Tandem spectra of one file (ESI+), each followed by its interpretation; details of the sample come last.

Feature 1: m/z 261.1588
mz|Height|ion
261.160|32|precursor
247.034|6|
245.163|5|
244.150|22|
243.150|100|C15H19N2O+
228.087|4|
219.117|5|
216.154|6|
215.154|67|C14H19N2+
215.109|5|C14H15O2+
213.900|7|
213.787|7|
202.906|6|
201.146|6|
173.091|5|
172.097|5|
171.091|5|C11H11N2+
159.091|6|C10H11N2+
159.003|6|
158.082|5|
157.098|5|C7H13N2O2+
157.079|6|
149.059|5|C9H9O2+
146.090|5|
145.076|22|C9H9N2+
144.869|5|
134.089|6|
133.077|17|C8H9N2+
132.067|80|
131.920|5|
131.062|15|C8H7N2+
123.046|4|C7H7O2+
116.981|6|
99.065|7|
98.978|5|
95.051|7|C6H7O+
Interpretation: C15H21N2O2+; most likely C15H20N2O2 as [M+H]+. No structure assigned. Confidence 0.96. It comes off at 3.3 min.
Ranked candidates for C15H20N2O2 [M+H]+: O=C(O)CCCCCCCc1nc2ccccc2[nH]1 (in silico) (21%); none of these (79%)

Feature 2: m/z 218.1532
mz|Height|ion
218.155|72|precursor
201.142|23|
200.145|100|C14H18N+
200.089|5|
200.055|3|
199.135|5|
198.129|8|
188.136|3|
187.135|10|
186.128|16|C13H16N+
185.122|13|
184.112|14|C13H14N+
183.180|4|
177.930|3|
173.125|4|
172.110|4|
171.104|7|
170.096|7|C12H12N+
167.069|2|
159.096|2|
158.098|9|C11H12N+
157.111|4|
156.077|5|
155.078|4|
154.065|3|
146.094|5|
145.072|7|
142.066|5|
132.072|8|
117.903|5|
117.003|4|
113.881|4|
86.863|4|
83.989|5|
Interpretation: C14H20NO+; most likely C14H19NO as [M+H]+. No structure assigned. Confidence 0.93. It comes off at 2.6 min.

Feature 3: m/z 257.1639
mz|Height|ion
257.167|100|precursor
239.151|9|
224.096|5|
215.162|10|
214.144|5|
209.119|5|
200.128|9|
199.123|34|C13H15N2+
198.113|6|
189.097|5|
187.124|20|C12H15N2+
186.112|5|
185.106|12|C12H13N2+
184.097|6|
179.941|5|
178.012|5|
173.104|5|
172.099|12|
171.091|17|C11H11N2+
170.083|7|
169.077|11|C11H9N2+
158.087|6|
157.084|5|
156.074|5|
147.079|5|C10H11O+
145.079|10|
134.073|6|
133.077|9|C8H9N2+
132.068|74|
131.062|59|C8H7N2+
128.958|5|
125.100|7|
119.062|6|C7H7N2+
116.002|6|
107.086|5|C8H11+
98.976|7|
Interpretation: Ion formula C16H21N2O+; adduct and structure open. Likely class: Benzimidazoles. Confidence 1.00. It comes off at 3.2 min.

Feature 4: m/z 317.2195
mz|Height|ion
317.223|34|precursor
301.223|3|
300.216|18|
299.677|4|
299.212|100|C19H27N2O+
299.161|3|
298.738|4|
281.202|4|
273.225|3|
272.221|8|
271.215|31|C18H27N2+
262.031|3|
243.180|4|
239.845|4|
215.152|3|
209.879|3|
209.096|3|
201.137|7|C13H17N2+
188.152|3|
187.124|4|
172.127|5|
159.090|7|
146.084|3|
145.075|13|C9H9N2+
144.128|4|
139.905|5|
134.073|4|
133.082|4|
133.065|4|C9H9O+
132.068|12|
131.862|3|
131.066|3|
114.011|3|
109.034|3|
97.031|4|
76.969|4|
Interpretation: C19H29N2O2+; most likely C19H28N2O2 as [M+H]+. No structure assigned. Confidence 0.95. It comes off at 4.5 min.
Ranked candidates for C19H28N2O2 [M+H]+: O=C(O)CCCCCCCCCCCc1nc2ccccc2[nH]1 (in silico) (22%); none of these (78%)

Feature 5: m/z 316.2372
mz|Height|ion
316.240|43|precursor
301.219|4|
300.216|18|
299.213|100|C19H27N2O+
298.229|3|
272.221|6|
271.217|27|C18H27N2+
173.103|2|
145.075|6|C9H9N2+
132.068|12|
131.062|4|
Interpretation: C19H30N3O+; most likely C19H29N3O as [M+H]+. No structure assigned. Confidence 0.98. It comes off at 4.1 min.
Ranked candidates for C19H29N3O [M+H]+: NC(=O)CCCCCCCCCCCc1nc2ccccc2[nH]1 (in silico) (21%); none of these (79%)

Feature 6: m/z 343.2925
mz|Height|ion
299.258|2|
242.244|3|
242.105|2|
241.237|21|
240.234|100|C15H30NO+
218.991|2|
183.175|11|C12H23O+
177.885|2|
158.978|2|
109.101|2|
93.072|2|
Interpretation: Ion formula C19H39N2O3+; adduct and structure open. Likely class: Carboxylic acids and derivatives. Confidence 1.00. It comes off at 5.6 min.

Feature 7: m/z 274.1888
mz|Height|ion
274.190|27|precursor
271.754|3|
258.172|15|
257.166|100|C16H21N2O+
256.185|4|
240.943|4|
232.205|4|
231.173|4|
230.175|14|
229.172|37|C15H21N2+
227.154|4|C15H19N2+
219.151|3|
215.152|6|C14H19N2+
206.065|3|
204.174|4|
201.143|3|
199.126|4|
193.230|4|
187.128|4|
185.110|4|
173.143|5|
173.103|4|
172.097|4|
171.095|4|
147.118|4|
147.094|4|
146.080|4|
145.074|12|C9H9N2+
133.074|9|
132.961|3|
132.069|25|
131.879|5|
131.059|18|C8H7N2+
111.966|4|
73.090|4|
71.047|4|
Interpretation: Ion formula probably C16H24N3O+. Confidence 0.58. It comes off at 3.2 min.
Ranked candidates for C16H23N3O [M+H]+: NC(=O)CCCCCCCCc1nc2ccccc2[nH]1 (in silico) (16%); none of these (84%)

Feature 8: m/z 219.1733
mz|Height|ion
219.175|97|precursor
204.148|11|
203.144|100|C14H19O+
189.129|11|C13H17O+
188.119|13|
187.116|11|
185.138|6|
175.148|9|C13H19+
173.096|13|
170.106|6|
161.134|14|C12H17+
161.097|8|C11H13O+
160.125|9|
159.078|11|
157.065|5|
156.093|7|
155.082|6|
149.093|6|
147.118|14|C11H15+
146.074|4|
145.100|19|C11H13+
143.088|4|
135.118|8|C10H15+
135.080|5|C9H11O+
133.101|24|C10H13+
131.089|5|
129.070|6|
128.064|6|
122.100|6|
121.103|13|C9H13+
119.086|17|C9H11+
117.072|8|C9H9+
109.063|4|C7H9O+
107.084|9|C8H11+
105.067|6|
91.055|5|C7H7+
Interpretation: Ion formula C15H23O+; adduct and structure open. Confidence 1.00. It comes off at 4.3 min.

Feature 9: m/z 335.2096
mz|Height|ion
335.214|100|precursor
321.188|2|
320.196|3|
306.169|2|
305.164|5|C20H21N2O+
291.161|2|
287.141|2|
281.161|4|
280.203|2|
280.154|17|
279.151|98|C18H19N2O+
278.148|3|
277.134|2|
274.980|2|
264.131|3|
263.116|4|
250.114|4|
237.104|2|
234.088|2|
225.098|2|
224.091|7|
223.089|34|
192.165|2|
187.014|2|
175.141|2|
131.060|2|
104.992|5|
101.068|3|
98.980|2|
Interpretation: C22H27N2O+; most likely C22H26N2O as [M+H]+. No structure assigned. Confidence 0.91. It comes off at 8.5 min.

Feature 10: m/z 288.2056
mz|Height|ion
286.275|3|
274.197|3|
274.136|3|
272.243|3|
272.184|21|
271.261|3|
271.182|100|C17H23N2O+
270.191|3|
261.276|3|
256.257|3|
244.188|4|
243.188|29|C16H23N2+
229.170|4|
201.140|3|
199.123|3|
187.123|3|
183.102|3|
182.976|3|
173.108|3|
172.104|4|
171.095|3|
171.061|3|
159.096|5|
157.076|4|C10H9N2+
147.087|4|
146.097|5|C10H12N+
146.081|3|
145.079|10|
136.902|3|
136.095|3|
133.073|3|
132.069|21|
131.061|10|C8H7N2+
123.116|3|
118.068|3|
83.115|3|
Interpretation: C17H26N3O+; most likely C17H25N3O as [M+H]+. No structure assigned. Confidence 0.95. It comes off at 3.5 min.
Ranked candidates for C17H25N3O [M+H]+: NC(=O)CCCCCCCCCc1nc2ccccc2[nH]1 (in silico) (14%); none of these (86%)

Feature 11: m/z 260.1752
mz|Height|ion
260.178|16|precursor
245.157|4|
244.154|19|
243.150|100|C15H19N2O+
242.168|3|
239.857|2|
225.137|4|C15H17N2+
216.159|9|
215.155|48|C14H19N2+
215.126|2|
201.143|6|
187.117|2|
183.102|2|
173.115|2|
172.101|3|
159.097|8|
158.082|5|
157.076|2|
147.089|2|
146.083|3|
145.078|16|C9H9N2+
133.076|9|C8H9N2+
132.068|29|
131.060|17|C8H7N2+
116.992|2|
98.974|4|
90.111|2|
61.087|3|
Interpretation: C15H22N3O+; most likely C15H21N3O as [M+H]+. No structure assigned. Confidence 0.98. It comes off at 2.9 min.
Ranked candidates for C15H21N3O [M+H]+: NC(=O)CCCCCCCc1nc2ccccc2[nH]1 (in silico) (18%); none of these (82%)

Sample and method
Acquired on: impact
Study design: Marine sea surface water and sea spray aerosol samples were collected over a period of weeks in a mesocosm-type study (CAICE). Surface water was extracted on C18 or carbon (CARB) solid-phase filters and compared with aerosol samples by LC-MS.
Method: injection 20 uL
Extract: carbon solid-phase filter
Material: sea surface water
Project: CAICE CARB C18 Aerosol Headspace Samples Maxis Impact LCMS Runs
